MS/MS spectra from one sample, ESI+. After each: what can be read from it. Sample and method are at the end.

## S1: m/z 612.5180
(577.4810) 100 <C36H65O5+>
(595.4918) 70 <C36H67O6+>
(559.4717) 53 <C36H63O4+>
(612.5198) 28 <C36H70NO6+ (precursor)>
(435.3460) 19
(391.3566) 15 <C26H47O2+>
(405.3710) 13 <C27H49O2+>
(279.2313) 9 <C18H31O2+>
(525.3748) 6
(541.4608) 5 <C36H61O3+>
(375.3643) 4 <C26H47O+>
(417.3372) 3
(421.3653) 3
(403.3578) 3
-> Ion C36H70NO6+, likely [M+NH4]+ of C36H66O6; structure open. Confidence 0.86. RT 142 s.

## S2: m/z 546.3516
(487.2798) 100 <C23H45NaO7P+>
(546.3530) 94 <C26H54NNaO7P+ (precursor)>
(104.1082) 15
(341.3064) 14 <C21H41O3+>
(146.9823) 7 <C2H5NaO4P+>
(544.6129) 4
(443.2541) 4 <C21H41NaO6P+>
(86.0982) 2
(485.7315) 1
-> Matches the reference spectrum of LPC 18:0: C26H54NO7P, ion [M+Na]+. Compound class: lysophosphatidylcholine. RT 148 s.

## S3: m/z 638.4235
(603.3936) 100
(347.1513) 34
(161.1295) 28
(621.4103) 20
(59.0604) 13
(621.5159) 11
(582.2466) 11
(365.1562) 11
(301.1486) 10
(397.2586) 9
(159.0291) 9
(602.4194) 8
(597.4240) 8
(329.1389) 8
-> Unknown. RT 218 s.

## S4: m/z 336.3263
(336.3261) 100 <C22H42NO+ (precursor)>
(319.2992) 45 <C22H39O+>
(301.2875) 12 <C22H37+>
(95.0865) 6 <C7H11+>
(81.0706) 4 <C6H9+>
(135.1164) 4 <C10H15+>
(109.1025) 3
(121.1019) 3 <C9H13+>
(137.1304) 2
(280.2589) 2
(69.0713) 2
(123.1153) 2
(198.1859) 2 <C12H24NO+>
(240.2321) 2 <C15H30NO+>
-> The ion is C22H42NO+. Confidence 0.99. RT 232 s.

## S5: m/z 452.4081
(417.3729) 100 <C28H49O2+>
(435.3815) 77 <C28H51O3+>
(319.2600) 6
(59.0626) 6
(399.3719) 5
(174.1470) 4
(337.2781) 4
(435.3387) 4
(381.3519) 3
(399.3481) 3
(393.2959) 3
(434.3660) 3
(239.1502) 2
(121.1013) 2
-> Best ion formula, uncertain: C28H54NO3+. Confidence 0.77. RT 240 s.

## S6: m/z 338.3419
(338.3418) 100 <C22H44NO+ (precursor)>
(321.3159) 41 <C22H41O+>
(303.3051) 25 <C22H39+>
(135.1169) 7 <C10H15+>
(83.0870) 6
(97.1023) 6 <C7H13+>
(149.1326) 6 <C11H17+>
(69.0720) 6
(121.1016) 5 <C9H13+>
(95.0866) 4 <C7H11+>
(57.0728) 4
(163.1483) 4 <C12H19+>
(81.0714) 3
(111.1174) 3 <C8H15+>
-> The ion is C22H44NO+. Likely class: Fatty Acyls. Confidence 1.00. RT 268 s.

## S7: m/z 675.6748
(338.3419) 100 <C22H44NO+>
(675.6756) 26 <C44H87N2O2+ (precursor)>
(321.3153) 11 <C22H41O+>
(184.0734) 9
(303.3047) 6 <C22H39+>
(185.0764) 3
(186.0774) 1
-> The ion is C44H87N2O2+. Likely class: Fatty Acyls. Confidence 0.98. RT 270 s.

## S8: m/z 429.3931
(411.3842) 100 <C26H51O3+>
(109.1010) 50 <C8H13+>
(393.3721) 45 <C26H49O2+>
(429.3896) 21 <C26H53O4+ (precursor)>
(127.1105) 10
(267.2645) 5
(67.0548) 5 <C5H7+>
(165.0919) 4
(394.3607) 3
(412.3822) 2
(59.0610) 2
(57.0766) 2
(81.0707) 2
(249.0635) 2
-> Ion C26H53O4+, likely [M+H]+ of C26H52O4; structure open. Likely class: Fatty Acyls. Confidence 1.00. RT 274 s.

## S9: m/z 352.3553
(352.3567) 100 <C23H46NO+ (precursor)>
(74.0968) 21 <C4H12N+>
(335.1805) 3
(86.0976) 2
(294.2101) 1
-> The ion is C23H46NO+. Confidence 0.91. RT 302 s.

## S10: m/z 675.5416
(675.5413) 100 <C37H76N2O6P+ (precursor)>
(184.0726) 90 <C5H15NO4P+>
(657.5315) 17 <C37H74N2O5P+>
(124.9996) 8 <C2H6O4P+>
(673.3941) 7
(184.9615) 5
(86.0975) 3
(184.8557) 2
(166.0623) 2
(474.4640) 2
(185.1666) 1
(598.4587) 1
(104.1071) 1
(236.2364) 1
-> [M+H]+ of SM 32:1;O2, C37H75N2O6P (rule-based lipid annotation). RT 305 s.

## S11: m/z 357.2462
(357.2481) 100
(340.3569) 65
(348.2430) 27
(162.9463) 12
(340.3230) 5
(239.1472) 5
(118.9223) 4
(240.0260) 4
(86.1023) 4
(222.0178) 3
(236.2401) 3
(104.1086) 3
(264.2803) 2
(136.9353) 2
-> No confident match or formula. RT 307 s.

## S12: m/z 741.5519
(741.5506) 100 <C39H79N2NaO7P+ (precursor)>
(682.4780) 19 <C36H70NNaO7P+>
(558.4868) 12
(184.0720) 1
(739.1962) 1
-> Ion C39H79N2NaO7P+, likely [M+Na]+ of C39H79N2O7P; structure open. Likely class: Sphingolipids. Confidence 0.96. RT 338 s.

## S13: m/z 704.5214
(184.0728) 100 <C5H15NO4P+>
(185.0754) 47
(686.5679) 16
(702.3322) 8
(124.9996) 7 <C2H6O4P+>
(86.0977) 2
(627.4924) 1
(166.0626) 1
(503.4982) 1
-> Fragments are those of a phosphatidylcholine. Mass fits PC 30:1, C38H74NO8P, as [M+H]+. RT 345 s.

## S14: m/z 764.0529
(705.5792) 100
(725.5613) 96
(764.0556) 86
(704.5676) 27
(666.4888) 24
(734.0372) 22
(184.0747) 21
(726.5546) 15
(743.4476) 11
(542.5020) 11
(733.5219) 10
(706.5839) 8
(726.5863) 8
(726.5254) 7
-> Unassigned. RT 346 s.

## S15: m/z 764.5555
(764.5544) 100 <C44H79NO7P+ (precursor)>
(623.5026) 20
(184.0731) 16 <C5H15NO4P+>
(706.5527) 10 <C42H77NO5P+>
(337.2712) 1
(579.5276) 1
-> [M+H]+ of PC O-36:6, C44H78NO7P (rule-based lipid annotation). Sum composition; the individual chains are not resolved. RT 361 s.

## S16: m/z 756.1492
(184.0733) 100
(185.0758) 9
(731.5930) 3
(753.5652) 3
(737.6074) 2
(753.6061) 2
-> Not annotated. RT 380 s.

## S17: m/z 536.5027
(518.4925) 100 <C34H64NO2+>
(262.2526) 51 <C18H32N+>
(536.5068) 21 <C34H66NO3+ (precursor)>
(280.2647) 10 <C18H34NO+>
(488.4812) 4 <C33H62NO+>
(500.4861) 4
(250.2500) 4
(264.2674) 3
(500.4610) 2
(236.2384) 2
-> Ion C34H66NO3+, likely [M+H]+ of C34H65NO3; structure open. Likely class: Sphingolipids. Confidence 1.00. RT 381 s.

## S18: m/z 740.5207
(599.5019) 100 <C39H67O4+>
(740.5217) 52 <C41H75NO8P+ (precursor)>
(313.2736) 12 <C19H37O3+>
(330.2800) 1
(203.1797) 1
-> The ion is C41H75NO8P+. Likely class: Glycerophospholipids. Confidence 1.00. RT 383 s.

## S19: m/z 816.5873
(816.5894) 100 <C48H83NO7P+ (precursor)>
(184.0733) 15 <C5H15NO4P+>
(758.5671) 10
(550.3265) 1 <C30H49NO6P+>
(813.9894) 1
-> Ion C48H83NO7P+, likely [M+H]+ of C48H82NO7P; structure open. Likely class: Glycerophospholipids. Confidence 0.95. RT 393 s.

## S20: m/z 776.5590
(776.5606) 100 <C45H79NO7P+ (precursor)>
(387.2896) 27 <C25H39O3+>
(635.5404) 19 <C43H71O3+>
(390.2760) 12 <C20H41NO4P+>
(184.0732) 3 <C5H15NO4P+>
(510.2871) 1
(758.5516) 1 <C45H77NO6P+>
(292.3015) 1
(185.0746) 1
(389.3008) 1
(305.2858) 1
(361.2699) 1
(388.2592) 1
-> The ion is C45H79NO7P+. Likely class: Glycerophospholipids. Confidence 0.99. RT 409 s.

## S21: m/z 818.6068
(818.6049) 100 <C48H85NO7P+ (precursor)>
(184.0731) 14 <C5H15NO4P+>
(810.5935) 11
(760.5814) 3 <C46H81O6P+•>
(524.3647) 1
(506.3683) 1
-> Lipid: PC O-40:7 (C48H84NO7P, [M+H]+). RT 410 s.

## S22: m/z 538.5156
(520.5070) 100 <C34H66NO2+>
(264.2689) 40 <C18H34N+>
(538.5208) 18 <C34H68NO3+ (precursor)>
(236.2364) 18 <C16H30N+>
(502.5021) 9
(282.2788) 6 <C18H36NO+>
(252.2663) 4
(505.0981) 3
(254.2482) 3
(283.0487) 2
(224.2349) 2
(490.4960) 2
(518.8632) 1
-> Lipid: Cer 34:1;O2 (C34H67NO3, [M+H]+). Sum composition; the individual chains are not resolved. RT 411 s.

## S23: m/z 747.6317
(184.0741) 100 <C5H15NO4P+>
(606.5432) 60
(604.5404) 16 <C35H75NO4P+>
(185.0764) 14
(605.5382) 12
(186.0784) 7
(745.2663) 3
-> [M+H]+ of SM 37:0;O2, C42H87N2O6P (rule-based lipid annotation). Only the total of carbons and double bonds is known. RT 419 s.

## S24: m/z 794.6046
(794.6011) 100 <C46H85NO7P+ (precursor)>
(653.5494) 26
(184.0732) 20 <C5H15NO4P+>
(554.3604) 1
(792.0629) 1
(735.5488) 1
-> [M+H]+ of PC O-38:5, C46H84NO7P (rule-based lipid annotation). Sum composition; the individual chains are not resolved. RT 422 s.

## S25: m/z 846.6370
(846.6358) 100 <C50H89NO7P+ (precursor)>
(788.6058) 16 <C48H85O6P+•>
(184.0734) 12 <C5H15NO4P+>
(787.6007) 2 <C48H84O6P+>
(787.5209) 1
(663.5345) 1
(843.9326) 1
(185.0759) 1
-> ether phosphatidylcholine; PC O-42:7; C50H88NO7P; [M+H]+. RT 423 s.

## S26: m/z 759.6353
(759.6346) 100 <C43H88N2O6P+ (precursor)>
(184.0731) 55 <C5H15NO4P+>
(741.6272) 11 <C43H86N2O5P+>
(757.2161) 5
(125.0002) 4 <C2H6O4P+>
(86.0978) 2
(682.5477) 1
(184.9615) 1
(166.0626) 1
(558.5592) 1
(264.2691) 1
(185.0754) 1
-> Fragments are those of a sphingomyelin. Mass fits SM 38:1;O2, C43H87N2O6P, as [M+H]+. RT 426 s.

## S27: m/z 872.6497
(872.6547) 100 <C52H91NO7P+ (precursor)>
(814.6260) 16 <C50H87O6P+•>
(184.0741) 10 <C5H15NO4P+>
(813.6152) 1 <C50H86O6P+>
(785.6511) 1
(869.8624) 1
-> Level 3: PC O-44:8 | C52H90NO7P | [M+H]+. Sum composition; the individual chains are not resolved. RT 430 s.

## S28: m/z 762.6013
(762.5969) 100 <C42H85NO8P+ (precursor)>
(184.0726) 24 <C5H15NO4P+>
(760.1673) 4
(124.9998) 2 <C2H6O4P+>
(510.3546) 2 <C25H53NO7P+>
(185.0744) 1
(492.3432) 1 <C25H51NO6P+>
(86.0977) 1
(184.9622) 1
(579.5329) 1
(186.0768) 1
-> Lipid: PC 34:0 (C42H84NO8P, [M+H]+). Sum composition; the individual chains are not resolved. RT 432 s.

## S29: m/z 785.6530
(785.6484) 100 <C45H90N2O6P+ (precursor)>
(184.0725) 48 <C5H15NO4P+>
(767.6412) 11 <C45H88N2O5P+>
(783.1444) 5
(124.9999) 4 <C2H6O4P+>
(86.0976) 1
(726.5068) 1
(184.9618) 1
(584.5738) 1
(708.5688) 1
(166.0625) 1
(602.5174) 1
-> sphingomyelin; SM 40:2;O2; C45H89N2O6P; [M+H]+. RT 433 s.

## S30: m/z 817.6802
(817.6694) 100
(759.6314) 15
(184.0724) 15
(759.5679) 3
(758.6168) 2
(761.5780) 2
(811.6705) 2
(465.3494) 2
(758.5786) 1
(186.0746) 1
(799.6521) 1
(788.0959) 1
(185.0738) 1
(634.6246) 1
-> No confident match or formula. RT 435 s.

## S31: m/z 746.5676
(605.5496) 100 <C39H73O4+>
(184.0729) 17 <C5H15NO4P+>
-> The ion is C41H81NO8P+. Likely class: Glycerophospholipids. Confidence 1.00. RT 445 s.

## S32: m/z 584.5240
(549.4875) 100 <C35H65O4+>
(584.5239) 47 <C35H70NO5+ (precursor)>
(313.2722) 45 <C19H37O3+>
(311.2580) 31 <C19H35O3+>
(567.4982) 12 <C35H67O5+>
(285.2426) 9 <C17H33O3+>
(339.2852) 7
(339.3008) 4
(239.2364) 2
(567.4516) 1
(257.2369) 1
-> Level 3: DG 16:0_16:1 | C35H66O5 | [M+NH4]+. Double-bond positions are not determined. RT 447 s.

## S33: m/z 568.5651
(568.5663) 100 <C36H74NO3+ (precursor)>
(550.5549) 76 <C36H72NO2+>
(284.2953) 15 <C18H38NO+>
(266.2858) 3 <C18H36N+>
(532.5250) 2
(302.3051) 2 <C18H40NO2+>
(532.5532) 2
(268.3003) 1
-> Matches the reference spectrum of Cer 36:0;O2: C36H73NO3, ion [M+H]+. Sum composition; the individual chains are not resolved. Belongs to ceramide. RT 457 s.

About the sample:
Species: Homo sapiens
Sample metadata: clinical group: normoglycemic; material: plasma; method: reversed-phase LC-MS positive mode QTOF; neuropathy: present
Data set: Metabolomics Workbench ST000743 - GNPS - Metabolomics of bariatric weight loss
Keywords: Metabolomics Workbench, ST000743, MS analysis
